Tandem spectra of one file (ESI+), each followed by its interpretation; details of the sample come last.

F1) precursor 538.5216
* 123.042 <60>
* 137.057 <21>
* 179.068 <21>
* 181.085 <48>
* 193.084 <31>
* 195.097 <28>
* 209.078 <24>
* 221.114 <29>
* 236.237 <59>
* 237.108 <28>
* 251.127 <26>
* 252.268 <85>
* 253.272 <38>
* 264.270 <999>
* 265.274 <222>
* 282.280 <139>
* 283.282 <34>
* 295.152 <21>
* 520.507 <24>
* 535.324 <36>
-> [M+H]+ of Cer 18:1;O2/16:0, C34H67NO3 (rule-based lipid annotation). tR 10.7 min.
Annotated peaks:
  m/z 236.237 C16H30N+
  m/z 252.268 C17H34N+
  m/z 264.270 C18H34N+
  m/z 282.280 C18H36NO+

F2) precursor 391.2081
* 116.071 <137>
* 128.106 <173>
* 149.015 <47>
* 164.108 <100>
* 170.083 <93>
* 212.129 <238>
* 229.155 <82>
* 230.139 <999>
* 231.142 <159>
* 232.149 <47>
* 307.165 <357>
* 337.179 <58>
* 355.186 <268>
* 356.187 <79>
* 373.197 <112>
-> Likely formula C17H30N2O8 ([M+H]+, ion C17H31N2O8+). Class: Carboxylic acids and derivatives. tR 1.2 min.
Annotated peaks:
  m/z 116.071 C5H10NO2+
  m/z 128.106 C7H14NO+
  m/z 164.108 C10H14NO+
  m/z 170.083 C8H12NO3+
  m/z 212.129 C11H18NO3+ (C6H13NO5 lost)
  m/z 229.155 C11H21N2O3+ (C6H10O5 lost)
  m/z 230.139 C11H20NO4+ (C6H11NO4 lost)
  m/z 307.165 C16H23N2O4+ (CH8O4 lost)
  m/z 337.179 C17H25N2O5+ (3 H2O lost)
  m/z 355.186 C17H27N2O6+ (2 H2O lost)
  m/z 373.197 C17H29N2O7+ (H2O lost)
Candidates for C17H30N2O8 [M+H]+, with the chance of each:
  CC(C)CC(NCC(=O)C(O)C(O)C(O)CO)C(=O)N1CCCC1C(=O)O (in silico) (17%)
  CCC(C)C(NCC(=O)C(O)C(O)C(O)CO)C(=O)N1CCCC1C(=O)O (in silico) (3%)
  not listed (80%)

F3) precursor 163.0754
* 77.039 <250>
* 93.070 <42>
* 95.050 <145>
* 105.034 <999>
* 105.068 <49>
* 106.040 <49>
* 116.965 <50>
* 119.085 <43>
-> Ion formula C10H11O2+; adduct and structure open. tR 4.4 min.
Annotated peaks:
  m/z 77.039 C6H5+ (C4H6O2 lost)
  m/z 93.070 C7H9+ (C3H2O2 lost)
  m/z 95.050 C6H7O+ (C4H4O lost)
  m/z 105.034 C7H5O+ (C3H6O lost)
  m/z 119.085 C9H11+ (CO2 lost)

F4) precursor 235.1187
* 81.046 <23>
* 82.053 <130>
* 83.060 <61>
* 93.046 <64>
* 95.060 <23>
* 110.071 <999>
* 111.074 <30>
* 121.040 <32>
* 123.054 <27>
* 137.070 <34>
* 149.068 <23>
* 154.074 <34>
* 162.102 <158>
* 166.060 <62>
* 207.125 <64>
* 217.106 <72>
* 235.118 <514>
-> [M+H]+ of Cyclo(his-pro) (C11H14N4O2); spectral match. O=C1NC(Cc2cnc[nH]2)C(=O)N2CCCC12. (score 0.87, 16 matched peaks). tR 0.3 min.
Annotated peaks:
  m/z 81.046 C4H5N2+ (C7H10N2O2 lost)
  m/z 83.060 C4H7N2+ (C7H8N2O2 lost)
  m/z 93.046 C5H5N2+ (C6H10N2O2 lost)
  m/z 95.060 C5H7N2+ (C6H8N2O2 lost)
  m/z 110.071 C5H8N3+ (C6H7NO2 lost)
  m/z 121.040 C6H5N2O+ (C5H10N2O lost)
  m/z 123.054 C6H7N2O+ (C5H8N2O lost)
  m/z 137.070 C7H9N2O+ (C4H6N2O lost)
  m/z 162.102 C9H12N3+ (C2H3NO2 lost)
  m/z 166.060 C7H8N3O2+ (C4H7N lost)
  m/z 207.125 C10H15N4O+ (CO lost)
  m/z 217.106 C11H13N4O+ (H2O lost)
  m/z 235.118 C11H15N4O2+ (precursor)

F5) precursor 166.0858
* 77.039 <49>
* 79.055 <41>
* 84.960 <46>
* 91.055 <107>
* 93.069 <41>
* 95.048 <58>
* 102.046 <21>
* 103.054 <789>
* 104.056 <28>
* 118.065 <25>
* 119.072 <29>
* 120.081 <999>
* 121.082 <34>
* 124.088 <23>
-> Phenylalanine, C9H11NO2, [M+H]+, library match (level 2). SMILES NC(Cc1ccccc1)C(=O)O. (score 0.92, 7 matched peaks). tR 0.5 min.
Annotated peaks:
  m/z 79.055 C6H7+ from *c1ccccc1
  m/z 91.055 C7H7+ benzyl/tropylium
  m/z 93.069 C7H9+ from *Cc1ccccc1
  m/z 95.048 C6H7O+ (C3H5NO lost)
  m/z 103.054 C8H7+ (CH5NO2 lost)
  m/z 118.065 C8H8N+ (CH4O2 lost)
  m/z 120.081 C8H10N+ phenylalanine immonium

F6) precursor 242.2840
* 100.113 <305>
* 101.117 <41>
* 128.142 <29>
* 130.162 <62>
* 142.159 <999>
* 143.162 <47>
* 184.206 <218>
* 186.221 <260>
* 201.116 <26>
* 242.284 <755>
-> C16H36N, seen as [M]+; assigned to Tetrabutylammonium, CCCC[N+](CCCC)(CCCC)CCCC. tR 12.1 min.
Annotated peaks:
  m/z 100.113 C6H14N+ (C10H22 lost)
  m/z 142.159 C9H20N+ (C7H16 lost)
  m/z 184.206 C12H26N+ (C4H10 lost)
  m/z 186.221 C12H28N+ (C4H8 lost)
  m/z 242.284 C16H36N+ (precursor)
Candidates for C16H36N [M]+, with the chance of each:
  Tetrabutylammonium, CCCC[N+](CCCC)(CCCC)CCCC (97%)
  not listed (3%)

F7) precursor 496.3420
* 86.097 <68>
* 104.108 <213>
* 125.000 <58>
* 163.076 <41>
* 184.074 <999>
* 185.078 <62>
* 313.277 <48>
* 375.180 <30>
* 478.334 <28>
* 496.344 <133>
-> lysophosphatidylcholine; LPC 16:0; C24H50NO7P; [M+H]+. tR 6.5 min.
Annotated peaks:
  m/z 86.097 C5H12N+
  m/z 104.108 C5H14NO+
  m/z 125.000 C2H6O4P+
  m/z 163.076 C10H11O2+
  m/z 496.344 C24H51NO7P+ (precursor)

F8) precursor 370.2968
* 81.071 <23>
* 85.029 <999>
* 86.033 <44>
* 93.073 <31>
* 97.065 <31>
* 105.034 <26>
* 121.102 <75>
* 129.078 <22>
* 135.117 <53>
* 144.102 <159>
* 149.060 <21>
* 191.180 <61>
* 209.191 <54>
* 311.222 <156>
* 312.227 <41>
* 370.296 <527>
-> CAR 14:1, C21H39NO4, [M+H]+; acylcarnitine by its class-specific fragments. tR 5.7 min.
Annotated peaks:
  m/z 85.029 C4H5O2+
  m/z 121.102 C9H13+
  m/z 135.117 C10H15+
  m/z 144.102 C7H14NO2+
  m/z 191.180 C14H23+ (C7H17NO4 lost)
  m/z 209.191 C14H25O+ (C7H15NO3 lost)
  m/z 311.222 C18H31O4+ (C3H9N lost)
  m/z 370.296 C21H40NO4+ (precursor)

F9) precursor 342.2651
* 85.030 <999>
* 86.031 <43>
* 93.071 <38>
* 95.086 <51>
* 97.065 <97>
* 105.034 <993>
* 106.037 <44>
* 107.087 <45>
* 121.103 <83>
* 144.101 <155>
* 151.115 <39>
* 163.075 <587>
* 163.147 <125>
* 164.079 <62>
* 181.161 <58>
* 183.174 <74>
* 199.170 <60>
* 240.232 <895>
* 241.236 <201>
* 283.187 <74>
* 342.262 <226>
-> [M+H]+ of CAR 12:1, C19H35NO4 (rule-based lipid annotation). tR 5.1 min.
Annotated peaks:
  m/z 85.030 C4H5O2+
  m/z 95.086 C7H11+
  m/z 97.065 C6H9O+
  m/z 105.034 C7H5O+
  m/z 107.087 C8H11+
  m/z 121.103 C9H13+
  m/z 144.101 C7H14NO2+ (C12H22O2 lost)
  m/z 163.075 C10H11O2+ (C9H25NO2 lost)
  m/z 163.147 C12H19+ (C7H17NO4 lost)
  m/z 181.161 C12H21O+ (C7H15NO3 lost)
  m/z 183.174 C12H23O+ (C7H13NO3 lost)
  m/z 199.170 C12H23O2+ (C7H13NO2 lost)
  m/z 240.232 C15H30NO+ (C4H6O3 lost)
  m/z 342.262 C19H36NO4+ (precursor)

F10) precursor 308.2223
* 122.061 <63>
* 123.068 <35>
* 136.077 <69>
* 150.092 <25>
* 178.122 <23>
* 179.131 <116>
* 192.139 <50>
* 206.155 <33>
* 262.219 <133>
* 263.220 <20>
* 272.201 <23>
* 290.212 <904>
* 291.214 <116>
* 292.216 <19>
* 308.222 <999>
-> Likely formula C18H29NO3 ([M+H]+, ion C18H30NO3+). tR 4.1 min.
Annotated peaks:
  m/z 122.061 C7H8NO+ (C11H22O2 lost)
  m/z 136.077 C8H10NO+ (C10H20O2 lost)
  m/z 192.139 C12H18NO+ (C6H12O2 lost)
  m/z 262.219 C17H28NO+ (CH2O2 lost)
  m/z 290.212 C18H28NO2+ (H2O lost)
  m/z 308.222 C18H30NO3+ (precursor)

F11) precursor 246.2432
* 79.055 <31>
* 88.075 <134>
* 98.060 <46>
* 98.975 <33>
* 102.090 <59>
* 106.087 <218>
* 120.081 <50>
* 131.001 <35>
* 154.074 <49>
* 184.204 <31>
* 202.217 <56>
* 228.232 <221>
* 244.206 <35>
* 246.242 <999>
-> Ion formula C14H32NO2+; adduct and structure open. tR 4.5 min.
Annotated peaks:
  m/z 79.055 C6H7+ (C8H25NO2 lost)
  m/z 184.204 C12H26N+ (C2H6O2 lost)
  m/z 202.217 C12H28NO+ (C2H4O lost)
  m/z 228.232 C14H30NO+ (H2O lost)
  m/z 246.242 C14H32NO2+ (precursor)

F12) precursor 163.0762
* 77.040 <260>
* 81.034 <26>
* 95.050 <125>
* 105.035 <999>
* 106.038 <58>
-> Ion formula C10H11O2+; adduct and structure open. tR 6.7 min.
Annotated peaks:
  m/z 77.040 C6H5+ (C4H6O2 lost)
  m/z 95.050 C6H7O+ (C4H4O lost)
  m/z 105.035 C7H5O+ (C3H6O lost)
Candidates, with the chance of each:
  Allyl benzoate, C=CCOC(=O)c1ccccc1 as [M+H]+ (26%)
  Benzoylacetone, CC(=O)CC(=O)c1ccccc1 as [M+H]+ (11%)
  3-hydroxypropyl benzoate, O=C(OCCCO)c1ccccc1 as [M+H-H2O]+ (6%)
  not listed (57%)

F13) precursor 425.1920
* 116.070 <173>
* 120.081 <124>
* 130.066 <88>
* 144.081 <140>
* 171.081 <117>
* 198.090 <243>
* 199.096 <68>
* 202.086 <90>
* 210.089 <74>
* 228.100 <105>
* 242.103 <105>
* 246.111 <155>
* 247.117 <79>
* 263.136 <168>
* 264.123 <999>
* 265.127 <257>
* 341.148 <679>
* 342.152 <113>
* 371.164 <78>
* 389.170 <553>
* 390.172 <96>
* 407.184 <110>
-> Likely formula C20H28N2O8 ([M+H]+, ion C20H29N2O8+). tR 2.6 min.
Annotated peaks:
  m/z 116.070 C5H10NO2+
  m/z 120.081 C8H10N+
  m/z 130.066 C9H8N+
  m/z 144.081 C10H10N+
  m/z 171.081 C12H11O+
  m/z 198.090 C13H12NO+
  m/z 202.086 C12H12NO2+
  m/z 242.103 C11H16NO5+ (C9H13NO3 lost)
  m/z 246.111 C14H16NO3+ (C6H13NO5 lost)
  m/z 247.117 C11H19O6+ (C9H10N2O2 lost)
  m/z 264.123 C14H18NO4+ (C6H11NO4 lost)
  m/z 341.148 C19H21N2O4+ (CH8O4 lost)
  m/z 371.164 C20H23N2O5+ (3 H2O lost)
  m/z 389.170 C20H25N2O6+ (2 H2O lost)
  m/z 407.184 C20H27N2O7+ (H2O lost)
Candidates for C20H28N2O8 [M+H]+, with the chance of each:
  O=C(CNC(Cc1ccccc1)C(=O)N1CCCC1C(=O)O)C(O)C(O)C(O)CO (in silico) (19%)
  O=C(O)C1CCCN1C(=O)C(Cc1ccccc1)NCC1(O)OC(CO)C(O)C1O (in silico) (4%)
  not listed (77%)

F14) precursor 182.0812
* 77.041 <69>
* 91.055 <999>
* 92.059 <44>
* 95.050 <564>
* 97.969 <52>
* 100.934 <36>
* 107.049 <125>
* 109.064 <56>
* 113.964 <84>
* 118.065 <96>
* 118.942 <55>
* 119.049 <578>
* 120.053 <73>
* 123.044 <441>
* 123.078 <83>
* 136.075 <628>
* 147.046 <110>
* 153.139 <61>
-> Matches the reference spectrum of Tyrosine. Formula C9H11NO3, ion [M+H]+, structure NC(Cc1ccc(O)cc1)C(=O)O. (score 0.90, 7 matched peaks). tR 0.3 min.
Annotated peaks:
  m/z 91.055 C7H7+ benzyl/tropylium
  m/z 95.050 C6H7O+ from *c1ccc(O)cc1
  m/z 107.049 C7H7O+ hydroxybenzyl
  m/z 119.049 C8H7O+ (CH5NO2 lost)
  m/z 123.044 C7H7O2+ (C2H5NO lost)
  m/z 136.075 C8H10NO+ tyrosine immonium

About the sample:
Species: Homo sapiens
Instrument: maXis
This injection: material: infant stool; method: C18 RP-UHPLC, positive mode, Bruker maXis; clinical group: preterm infant
Project: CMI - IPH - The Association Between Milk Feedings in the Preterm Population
